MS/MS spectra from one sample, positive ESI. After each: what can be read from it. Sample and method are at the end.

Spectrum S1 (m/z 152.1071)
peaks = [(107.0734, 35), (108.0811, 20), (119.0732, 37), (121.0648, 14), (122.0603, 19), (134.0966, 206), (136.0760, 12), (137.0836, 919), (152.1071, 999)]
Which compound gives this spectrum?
C9H14NO+; most likely C9H13NO as [M+H]+. No structure assigned. RT 2.4 min.

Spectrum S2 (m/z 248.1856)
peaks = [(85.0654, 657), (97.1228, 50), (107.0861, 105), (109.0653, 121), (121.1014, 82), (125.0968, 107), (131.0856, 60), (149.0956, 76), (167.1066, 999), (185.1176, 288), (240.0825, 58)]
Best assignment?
Fragments: 167.1066 C10H15O2+, 85.0654 C5H9O+. Composition C12H26NO4+; not identified further. RT 2.8 min.

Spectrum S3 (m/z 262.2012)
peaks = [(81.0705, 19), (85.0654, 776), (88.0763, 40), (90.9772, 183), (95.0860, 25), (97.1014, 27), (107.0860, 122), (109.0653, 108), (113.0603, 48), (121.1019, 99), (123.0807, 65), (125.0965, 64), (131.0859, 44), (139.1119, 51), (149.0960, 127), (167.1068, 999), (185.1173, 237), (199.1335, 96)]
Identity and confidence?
Peaks explained: 185.1173 C10H17O3+, 167.1068 C10H15O2+, 149.0960 C10H13O+, 85.0654 C5H9O+. Composition C13H28NO4+; not identified further. RT 4.1 min.

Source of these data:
Source given for the study: environmental samples
Acquired on: Q Exactive
This injection: setting: surface seawater, pier; material: seawater dissolved organic matter; method: acidic mobile phase
Data set: 2D-DOM I
Tags: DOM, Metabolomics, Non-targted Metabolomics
